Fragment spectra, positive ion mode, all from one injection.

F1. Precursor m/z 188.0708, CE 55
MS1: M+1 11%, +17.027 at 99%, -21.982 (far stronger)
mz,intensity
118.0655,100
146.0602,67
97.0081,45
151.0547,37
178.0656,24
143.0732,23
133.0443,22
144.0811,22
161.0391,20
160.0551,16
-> Ion formula C11H10NO2+; adduct and structure open. Elutes at 1.7 min.
Annotated peaks: m/z 118.0655 C8H8N+ loss of C3H2O2; m/z 143.0732 C10H9N+•; m/z 144.0811 C10H10N+ loss of CO2; m/z 146.0602 C9H8NO+ loss of C2H2O

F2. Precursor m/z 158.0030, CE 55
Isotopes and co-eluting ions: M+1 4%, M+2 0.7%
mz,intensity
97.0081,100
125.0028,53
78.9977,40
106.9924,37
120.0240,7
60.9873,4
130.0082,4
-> No confident match or formula. Elutes at 1.8 min.

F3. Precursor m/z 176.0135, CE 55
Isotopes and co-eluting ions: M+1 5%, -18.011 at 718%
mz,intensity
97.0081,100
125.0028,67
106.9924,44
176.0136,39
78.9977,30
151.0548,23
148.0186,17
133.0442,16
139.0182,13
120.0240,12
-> Unknown. Elutes at 1.7 min.

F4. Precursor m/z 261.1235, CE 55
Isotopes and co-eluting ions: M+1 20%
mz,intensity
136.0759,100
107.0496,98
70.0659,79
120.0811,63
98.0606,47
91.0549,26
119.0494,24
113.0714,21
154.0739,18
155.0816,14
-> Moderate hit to cyclo(tyrosyl-prolyl), c1cc(CC2N=C(O)C3CCCN3C2=O)ccc1O; C14H16N2O3 as [M+H]+. The formula is firmer than the structure. Elutes at 1.7 min.
Annotated peaks: m/z 70.0659 C4H8N+; m/z 98.0606 C5H8NO+; m/z 107.0496 C7H7O+; m/z 113.0714 C5H9N2O+; m/z 119.0494 C8H7O+; m/z 136.0759 C8H10NO+; m/z 154.0739 C7H10N2O2+•; m/z 155.0816 C7H11N2O2+

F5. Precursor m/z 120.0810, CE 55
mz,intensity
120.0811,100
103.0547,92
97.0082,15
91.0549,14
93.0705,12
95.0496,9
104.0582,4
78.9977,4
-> Ion formula C8H10N+; adduct and structure open. Possibly formed in the source. Elutes at 1.7 min.
Annotated peaks: m/z 91.0549 C7H7+ loss of CH3N; m/z 93.0705 C7H9+ loss of HCN; m/z 103.0547 C8H7+ loss of NH3; m/z 120.0811 C8H10N+ (precursor)

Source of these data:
Species: Bacteroides fragilis
Mass spectrometer: Thermo Q-Exactive HF
Method: Fmoc-derivatization-LC-HRMS
Strain: ATCC 25285
Treatment: 13C-labelled inulin tracer
Material: microbial cells
Time: 24 h
Project: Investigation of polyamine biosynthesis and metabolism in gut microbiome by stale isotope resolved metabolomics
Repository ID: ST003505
